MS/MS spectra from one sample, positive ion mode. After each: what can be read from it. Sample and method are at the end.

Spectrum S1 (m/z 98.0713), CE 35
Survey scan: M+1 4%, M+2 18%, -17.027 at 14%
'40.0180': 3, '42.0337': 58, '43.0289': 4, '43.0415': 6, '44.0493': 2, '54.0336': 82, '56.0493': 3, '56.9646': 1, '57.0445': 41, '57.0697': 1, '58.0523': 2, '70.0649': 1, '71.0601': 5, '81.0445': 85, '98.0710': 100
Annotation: Main product ions: 81.0445 C4H5N2+, 54.0336 C3H4N+. Ion formula C4H8N3+; adduct and structure open. Estimated probability 1.00. RT 15.3 min.

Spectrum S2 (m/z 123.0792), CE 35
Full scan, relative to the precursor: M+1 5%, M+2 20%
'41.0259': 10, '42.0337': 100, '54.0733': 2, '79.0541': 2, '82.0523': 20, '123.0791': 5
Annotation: Unknown. RT 15.3 min.

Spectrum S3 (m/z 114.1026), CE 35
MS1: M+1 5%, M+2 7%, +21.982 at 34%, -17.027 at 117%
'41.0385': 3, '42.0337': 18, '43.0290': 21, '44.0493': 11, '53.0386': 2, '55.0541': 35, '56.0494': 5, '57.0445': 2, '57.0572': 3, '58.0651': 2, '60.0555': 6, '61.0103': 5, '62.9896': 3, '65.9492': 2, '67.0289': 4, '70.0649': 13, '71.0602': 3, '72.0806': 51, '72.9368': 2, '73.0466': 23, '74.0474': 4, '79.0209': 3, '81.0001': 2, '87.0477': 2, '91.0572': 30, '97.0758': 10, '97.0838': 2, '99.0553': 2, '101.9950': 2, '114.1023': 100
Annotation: Fragment formulas: 97.0758 C5H9N2+, 72.0806 C4H10N+, 70.0649 C4H8N+, 55.0541 C4H7+, 44.0493 C2H6N+, 42.0337 C2H4N+. Ion formula C5H12N3+; adduct and structure open. Estimated probability 0.99. RT 15.3 min.
Chance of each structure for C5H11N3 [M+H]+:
4,5-dimethyl-4,5-dihydro-1H-imidazol-2-amine, CC1N=C(N)NC1C, p=0.45
none of these, p=0.55

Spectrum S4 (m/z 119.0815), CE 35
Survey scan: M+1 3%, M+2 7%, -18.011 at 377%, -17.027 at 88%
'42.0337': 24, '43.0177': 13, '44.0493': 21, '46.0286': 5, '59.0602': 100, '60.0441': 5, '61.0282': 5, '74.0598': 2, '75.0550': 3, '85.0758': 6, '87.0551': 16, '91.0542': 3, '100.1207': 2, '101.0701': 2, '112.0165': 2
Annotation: Fragment formulas: 87.0551 C3H7N2O+, 59.0602 C2H7N2+, 46.0286 CH4NO+, 44.0493 C2H6N+, 43.0177 C2H3O+, 42.0337 C2H4N+. Ion formula C4H11N2O2+; adduct and structure open. Estimated probability 1.00. RT 15.3 min.

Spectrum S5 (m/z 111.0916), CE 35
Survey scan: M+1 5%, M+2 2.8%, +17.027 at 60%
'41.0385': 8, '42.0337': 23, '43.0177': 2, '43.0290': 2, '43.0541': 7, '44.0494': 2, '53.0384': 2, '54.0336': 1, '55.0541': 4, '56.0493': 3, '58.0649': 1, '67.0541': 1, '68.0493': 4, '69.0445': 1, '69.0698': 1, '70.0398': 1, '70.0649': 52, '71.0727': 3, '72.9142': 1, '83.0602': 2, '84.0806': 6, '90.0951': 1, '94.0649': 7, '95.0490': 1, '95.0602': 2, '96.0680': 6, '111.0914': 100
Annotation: Peaks explained: 94.0649 C6H8N+, 70.0649 C4H8N+, 42.0337 C2H4N+, 41.0385 C3H5+. Ion formula C6H11N2+; adduct and structure open. Estimated probability 1.00. RT 15.2 min.

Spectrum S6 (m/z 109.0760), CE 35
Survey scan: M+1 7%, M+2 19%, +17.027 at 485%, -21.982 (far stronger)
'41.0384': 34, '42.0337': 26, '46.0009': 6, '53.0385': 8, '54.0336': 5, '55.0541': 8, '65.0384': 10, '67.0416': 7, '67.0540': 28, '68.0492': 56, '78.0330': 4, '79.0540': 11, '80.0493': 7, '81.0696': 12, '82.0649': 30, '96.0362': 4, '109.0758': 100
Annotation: Assigned ions: 82.0649 C5H8N+, 68.0492 C4H6N+, 67.0540 C5H7+, 41.0384 C3H5+. Ion formula C6H9N2+; adduct and structure open. Estimated probability 1.00. RT 15.3 min.

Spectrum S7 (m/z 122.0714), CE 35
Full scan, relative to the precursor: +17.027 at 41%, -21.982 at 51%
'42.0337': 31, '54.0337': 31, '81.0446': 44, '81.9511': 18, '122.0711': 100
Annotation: Fragments: 81.0446 C4H5N2+, 54.0337 C3H4N+, 42.0337 C2H4N+. Ion formula C6H8N3+; adduct and structure open. Estimated probability 1.00. RT 15.3 min.

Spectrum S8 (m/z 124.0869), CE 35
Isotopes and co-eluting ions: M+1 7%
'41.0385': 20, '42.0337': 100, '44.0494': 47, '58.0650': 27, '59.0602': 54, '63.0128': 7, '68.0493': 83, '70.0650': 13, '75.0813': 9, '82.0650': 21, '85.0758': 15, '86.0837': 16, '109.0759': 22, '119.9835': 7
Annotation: Fragment formulas: 68.0493 C4H6N+, 59.0602 C2H7N2+, 44.0494 C2H6N+, 42.0337 C2H4N+. Ion formula C6H10N3+; adduct and structure open. Estimated probability 0.98. RT 15.3 min.

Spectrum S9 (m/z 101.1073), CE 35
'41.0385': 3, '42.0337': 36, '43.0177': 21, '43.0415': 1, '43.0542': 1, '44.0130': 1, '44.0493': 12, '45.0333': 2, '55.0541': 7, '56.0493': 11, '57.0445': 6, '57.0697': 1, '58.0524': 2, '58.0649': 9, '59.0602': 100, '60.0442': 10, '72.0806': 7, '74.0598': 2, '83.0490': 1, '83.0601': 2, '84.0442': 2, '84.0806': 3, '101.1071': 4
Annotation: Fragments: 59.0602 C2H7N2+, 42.0337 C2H4N+. Ion C5H13N2+, likely [M+H]+ of C5H12N2; structure open. Estimated probability 0.99. RT 15.3 min.

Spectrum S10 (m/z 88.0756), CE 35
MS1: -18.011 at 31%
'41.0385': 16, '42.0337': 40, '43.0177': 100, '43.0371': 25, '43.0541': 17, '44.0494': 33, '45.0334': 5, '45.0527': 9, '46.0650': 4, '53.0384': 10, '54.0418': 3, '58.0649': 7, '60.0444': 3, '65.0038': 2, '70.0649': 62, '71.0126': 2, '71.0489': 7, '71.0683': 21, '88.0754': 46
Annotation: Main product ions: 70.0649 C4H8N+, 43.0177 C2H3O+. Ion formula C4H10NO+; adduct and structure open. Estimated probability 1.00. RT 15.3 min.

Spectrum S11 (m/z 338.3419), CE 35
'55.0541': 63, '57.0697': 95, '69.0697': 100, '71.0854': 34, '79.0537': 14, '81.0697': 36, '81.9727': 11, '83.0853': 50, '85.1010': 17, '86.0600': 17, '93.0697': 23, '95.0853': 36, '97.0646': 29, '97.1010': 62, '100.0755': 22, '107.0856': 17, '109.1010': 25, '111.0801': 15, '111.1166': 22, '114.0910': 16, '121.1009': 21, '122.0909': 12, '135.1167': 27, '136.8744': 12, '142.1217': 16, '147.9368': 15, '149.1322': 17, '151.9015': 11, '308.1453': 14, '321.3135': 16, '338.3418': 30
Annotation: Fragment formulas: 97.1010 C7H13+, 69.0697 C5H9+, 57.0697 C4H9+, 55.0541 C4H7+. [M+H]+ of FA 22:1 amide, C22H43NO. Estimated probability 0.93. RT 15.3 min.

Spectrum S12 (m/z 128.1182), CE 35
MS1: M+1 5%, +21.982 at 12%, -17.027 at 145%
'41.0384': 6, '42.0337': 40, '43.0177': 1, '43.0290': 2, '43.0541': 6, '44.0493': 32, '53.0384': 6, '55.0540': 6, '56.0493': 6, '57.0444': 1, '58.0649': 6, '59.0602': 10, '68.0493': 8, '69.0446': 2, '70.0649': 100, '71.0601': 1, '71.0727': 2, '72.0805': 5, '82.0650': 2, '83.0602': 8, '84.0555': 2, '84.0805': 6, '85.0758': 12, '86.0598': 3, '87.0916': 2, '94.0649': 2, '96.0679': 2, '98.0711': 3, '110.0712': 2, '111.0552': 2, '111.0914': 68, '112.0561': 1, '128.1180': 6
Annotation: Main product ions: 111.0914 C6H11N2+, 70.0649 C4H8N+, 42.0337 C2H4N+. Ion C6H14N3+, likely [M+H]+ of C6H13N3; structure open. Estimated probability 0.98. RT 15.3 min.

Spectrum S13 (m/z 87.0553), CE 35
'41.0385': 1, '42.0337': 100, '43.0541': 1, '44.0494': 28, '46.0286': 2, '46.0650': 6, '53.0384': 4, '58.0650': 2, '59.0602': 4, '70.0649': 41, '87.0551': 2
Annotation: Peaks explained: 44.0494 C2H6N+, 42.0337 C2H4N+. Ion C3H7N2O+, likely [M+H]+ of C3H6N2O; structure open. Estimated probability 0.91. RT 15.3 min.

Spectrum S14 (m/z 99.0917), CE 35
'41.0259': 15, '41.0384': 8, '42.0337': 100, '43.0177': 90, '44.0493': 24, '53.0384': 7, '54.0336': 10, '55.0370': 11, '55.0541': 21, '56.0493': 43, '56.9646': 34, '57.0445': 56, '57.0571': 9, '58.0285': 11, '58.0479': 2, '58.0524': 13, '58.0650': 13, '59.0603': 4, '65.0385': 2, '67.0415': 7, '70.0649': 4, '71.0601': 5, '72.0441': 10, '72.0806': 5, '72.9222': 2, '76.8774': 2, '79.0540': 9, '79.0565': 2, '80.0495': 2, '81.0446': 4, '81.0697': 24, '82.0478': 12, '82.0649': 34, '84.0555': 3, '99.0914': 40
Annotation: Fragments: 57.0445 C2H5N2+, 56.0493 C3H6N+, 42.0337 C2H4N+. Ion formula C5H11N2+; adduct and structure open. Estimated probability 0.95. RT 15.3 min.

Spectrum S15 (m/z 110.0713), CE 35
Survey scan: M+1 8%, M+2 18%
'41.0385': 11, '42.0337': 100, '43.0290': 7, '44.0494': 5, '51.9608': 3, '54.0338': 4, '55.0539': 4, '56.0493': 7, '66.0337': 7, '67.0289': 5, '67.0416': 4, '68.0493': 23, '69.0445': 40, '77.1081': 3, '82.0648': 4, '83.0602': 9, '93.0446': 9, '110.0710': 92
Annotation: Peaks explained: 93.0446 C5H5N2+, 83.0602 C4H7N2+, 69.0445 C3H5N2+, 68.0493 C4H6N+, 42.0337 C2H4N+, 41.0385 C3H5+. Ion formula C5H8N3+; adduct and structure open. Estimated probability 1.00. RT 15.3 min.

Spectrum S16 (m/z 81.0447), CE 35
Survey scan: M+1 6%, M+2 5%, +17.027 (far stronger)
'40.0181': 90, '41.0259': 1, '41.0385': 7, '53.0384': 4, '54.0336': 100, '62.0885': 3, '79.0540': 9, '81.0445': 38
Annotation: Fragments: 54.0336 C3H4N+, 40.0181 C2H2N+. Ion formula C4H5N2+; adduct and structure open. Estimated probability 1.00. RT 15.3 min.

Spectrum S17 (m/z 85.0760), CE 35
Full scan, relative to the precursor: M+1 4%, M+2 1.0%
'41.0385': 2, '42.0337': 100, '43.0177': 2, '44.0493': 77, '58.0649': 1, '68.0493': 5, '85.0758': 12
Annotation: Main product ions: 68.0493 C4H6N+, 44.0493 C2H6N+, 42.0337 C2H4N+. Ion formula C4H9N2+; adduct and structure open. Estimated probability 0.99. RT 15.2 min.

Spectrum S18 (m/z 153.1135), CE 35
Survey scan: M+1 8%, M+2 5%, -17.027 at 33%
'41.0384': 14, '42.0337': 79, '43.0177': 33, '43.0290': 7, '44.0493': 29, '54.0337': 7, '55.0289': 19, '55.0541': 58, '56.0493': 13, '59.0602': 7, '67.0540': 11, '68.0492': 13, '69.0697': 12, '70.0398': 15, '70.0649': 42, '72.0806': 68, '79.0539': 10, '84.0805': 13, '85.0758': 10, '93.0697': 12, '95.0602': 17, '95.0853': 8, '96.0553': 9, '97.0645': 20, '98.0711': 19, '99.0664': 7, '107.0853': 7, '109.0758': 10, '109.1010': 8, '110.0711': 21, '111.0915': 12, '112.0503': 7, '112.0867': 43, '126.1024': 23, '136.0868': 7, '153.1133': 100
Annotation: Assigned ions: 72.0806 C4H10N+, 42.0337 C2H4N+. Ion formula C7H13N4+; adduct and structure open. Estimated probability 0.93. RT 15.3 min.

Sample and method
Species: Homo sapiens
Instrument: Thermo Orbitrap Fusion Lumos Tribrid
Study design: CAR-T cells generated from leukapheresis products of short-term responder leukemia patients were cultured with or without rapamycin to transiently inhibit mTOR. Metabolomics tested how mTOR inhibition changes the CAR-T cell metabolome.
Run details: method: HILIC positive mode; material: CAR-T cells; treatment: rapamycin (mTOR inhibitor); health: leukemia, short-term responder to CD19 CAR T therapy
Data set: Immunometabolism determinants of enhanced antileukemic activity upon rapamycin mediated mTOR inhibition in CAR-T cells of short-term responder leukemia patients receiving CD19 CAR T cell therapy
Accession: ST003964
